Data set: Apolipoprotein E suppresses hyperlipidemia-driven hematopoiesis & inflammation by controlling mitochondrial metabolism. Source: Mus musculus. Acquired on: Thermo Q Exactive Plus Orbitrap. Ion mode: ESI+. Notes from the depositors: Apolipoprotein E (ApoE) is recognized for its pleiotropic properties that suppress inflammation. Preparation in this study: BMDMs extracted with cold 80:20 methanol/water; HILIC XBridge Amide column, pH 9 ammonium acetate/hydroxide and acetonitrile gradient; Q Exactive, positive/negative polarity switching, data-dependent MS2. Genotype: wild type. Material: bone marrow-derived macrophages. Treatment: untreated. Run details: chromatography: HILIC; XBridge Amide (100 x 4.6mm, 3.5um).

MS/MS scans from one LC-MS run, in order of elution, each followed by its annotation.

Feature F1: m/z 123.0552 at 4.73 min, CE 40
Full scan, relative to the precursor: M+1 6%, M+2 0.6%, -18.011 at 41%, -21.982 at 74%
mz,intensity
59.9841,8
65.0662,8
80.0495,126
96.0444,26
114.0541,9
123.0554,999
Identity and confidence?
C6H7N2O+; most likely C6H6N2O as [M+H]+. No structure assigned.
Peaks: 123.0554 C6H7N2O+ (precursor); 96.0444 C5H6NO+ loss of HCN; 80.0495 C5H6N+ loss of HNCO
Structure candidates for C6H6N2O [M+H]+, most likely first: Nicotinamide, NC(=O)c1cccnc1, p=30%; Isonicotinamide, NC(=O)c1ccncc1, p=30%; something else, p=40%

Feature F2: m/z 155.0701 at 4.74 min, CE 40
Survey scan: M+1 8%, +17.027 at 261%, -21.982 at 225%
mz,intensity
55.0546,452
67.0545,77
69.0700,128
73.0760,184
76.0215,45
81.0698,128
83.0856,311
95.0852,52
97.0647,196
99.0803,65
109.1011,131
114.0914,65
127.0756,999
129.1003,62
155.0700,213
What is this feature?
Ion formula C8H11O3+; adduct and structure open.
Peaks: 155.0700 C8H11O3+ (precursor); 127.0756 C7H11O2+ loss of CO; 99.0803 C6H11O+ loss of C2O2; 97.0647 C6H9O+ loss of C2H2O2; 83.0856 C6H11+ loss of C2O3; 81.0698 C6H9+ loss of C2H2O3; 69.0700 C5H9+ loss of C3H2O3; 67.0545 C5H7+ loss of C3H4O3; 55.0546 C4H7+

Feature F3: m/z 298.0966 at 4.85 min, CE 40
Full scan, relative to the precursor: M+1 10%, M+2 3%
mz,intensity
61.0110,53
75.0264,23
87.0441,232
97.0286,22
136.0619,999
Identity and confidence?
Putatively 5'-methylthioadenosine (C11H15N5O3S, [M+H]+): CSCC1OC(n2cnc3c(N)ncnc32)C(O)C1O. Class: Nucleosides, nucleotides, and analogues / 5-deoxyribonucleosides.
Peaks: 136.0619 C5H6N5+ protonated adenine; 97.0286 C5H5O2+; 75.0264 C3H7S+; 61.0110 C2H5S+

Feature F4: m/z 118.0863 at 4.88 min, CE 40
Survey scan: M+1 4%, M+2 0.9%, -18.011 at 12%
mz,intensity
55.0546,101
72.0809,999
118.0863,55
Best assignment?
Ion formula C5H12NO2+; adduct and structure open.
Peaks: 118.0863 C5H12NO2+ (precursor); 72.0809 C4H10N+ loss of CH2O2; 55.0546 C4H7+ loss of CH5NO2

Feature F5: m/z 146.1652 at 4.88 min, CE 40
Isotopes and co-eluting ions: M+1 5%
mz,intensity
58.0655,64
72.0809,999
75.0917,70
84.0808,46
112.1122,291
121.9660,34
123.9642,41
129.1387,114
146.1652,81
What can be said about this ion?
Neutral formula C7H19N3 ([M+H]+); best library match spermidine, SMILES NCCCCNCCCN.
Peaks: 146.1652 C7H20N3+ (precursor); 129.1387 C7H17N2+ loss of NH3; 75.0917 C3H11N2+ loss of C4H9N; 72.0809 C4H10N+ from *CCCCN; 58.0655 C3H8N+ loss of C4H12N2

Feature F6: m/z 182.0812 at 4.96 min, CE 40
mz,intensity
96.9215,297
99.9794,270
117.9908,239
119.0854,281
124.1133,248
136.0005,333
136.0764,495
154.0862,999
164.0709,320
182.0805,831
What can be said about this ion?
Ion formula C9H12NO3+; adduct and structure open.
Peaks: 182.0805 C9H12NO3+ (precursor); 164.0709 C9H10NO2+ loss of H2O; 154.0862 C8H12NO2+ loss of CO; 136.0764 C8H10NO+ loss of CH2O2
Structure candidates for C9H11NO3 [M+H]+, most likely first: C=C1COC(=O)C2CCCN2C1=O, p=12%; 4-methyl-2-(oxolan-2-yl)-1,3-oxazole-5-carbaldehyde, Cc1nc(C2CCCO2)oc1C=O, p=3%; something else, p=85%

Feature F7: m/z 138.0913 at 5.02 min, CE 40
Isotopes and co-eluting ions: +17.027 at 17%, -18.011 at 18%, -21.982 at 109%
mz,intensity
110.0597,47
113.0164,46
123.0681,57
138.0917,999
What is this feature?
Ion formula C8H12NO+; adduct and structure open.
Peaks: 138.0917 C8H12NO+ (precursor); 123.0681 C7H9NO+•; 110.0597 C6H8NO+ loss of C2H4
Structure candidates for C8H11NO [M+H]+, most likely first: 2-Ethyl-3-hydroxy-6-methylpyridine, CCc1nc(C)ccc1O, p=14%; p-phenetidine, CCOc1ccc(N)cc1, p=6%; 4-Dimethylaminophenol, CN(C)c1ccc(O)cc1, p=4%; something else, p=76%

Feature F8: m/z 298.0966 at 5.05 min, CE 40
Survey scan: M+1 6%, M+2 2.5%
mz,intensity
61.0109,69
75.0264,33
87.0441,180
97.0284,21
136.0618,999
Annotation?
C11H15N5O3S, seen as [M+H]+. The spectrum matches 5'-methylthioadenosine, CSCC1OC(n2cnc3c(N)ncnc32)C(O)C1O (MSI level 2).
Peaks: 136.0618 C5H6N5+ protonated adenine; 97.0284 C5H5O2+; 75.0264 C3H7S+; 61.0109 C2H5S+

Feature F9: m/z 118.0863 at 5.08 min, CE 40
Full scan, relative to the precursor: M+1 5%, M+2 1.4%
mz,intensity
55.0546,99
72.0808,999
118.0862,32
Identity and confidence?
Ion formula C5H12NO2+; adduct and structure open. Class: Carboxylic acids and derivatives.
Peaks: 118.0862 C5H12NO2+ (precursor); 72.0808 C4H10N+ loss of CH2O2; 55.0546 C4H7+ loss of CH5NO2

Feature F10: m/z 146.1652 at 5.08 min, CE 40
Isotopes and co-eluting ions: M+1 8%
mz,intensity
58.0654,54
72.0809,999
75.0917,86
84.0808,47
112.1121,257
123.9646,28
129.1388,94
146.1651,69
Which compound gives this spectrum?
spermidine, C7H19N3, [M+H]+, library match (level 2). SMILES NCCCCNCCCN.
Peaks: 146.1651 C7H20N3+ (precursor); 129.1388 C7H17N2+ loss of NH3; 75.0917 C3H11N2+ loss of C4H9N; 72.0809 C4H10N+ from *CCCCN; 58.0654 C3H8N+ loss of C4H12N2

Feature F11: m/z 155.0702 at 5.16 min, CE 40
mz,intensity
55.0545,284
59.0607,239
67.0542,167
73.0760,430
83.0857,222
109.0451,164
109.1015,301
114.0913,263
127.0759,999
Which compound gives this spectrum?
Ion formula C8H11O3+; adduct and structure open.
Peaks: 127.0759 C7H11O2+ loss of CO; 83.0857 C6H11+ loss of C2O3; 67.0542 C5H7+ loss of C3H4O3; 55.0545 C4H7+

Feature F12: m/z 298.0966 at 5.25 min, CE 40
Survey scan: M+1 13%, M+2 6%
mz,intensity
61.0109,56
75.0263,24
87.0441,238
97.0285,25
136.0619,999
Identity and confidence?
Level 2: 5'-methylthioadenosine | C11H15N5O3S | [M+H]+ | CSCC1OC(n2cnc3c(N)ncnc32)C(O)C1O. Compound class: Nucleosides, nucleotides, and analogues > 5-deoxyribonucleosides.
Peaks: 136.0619 C5H6N5+ protonated adenine; 97.0285 C5H5O2+; 75.0263 C3H7S+; 61.0109 C2H5S+
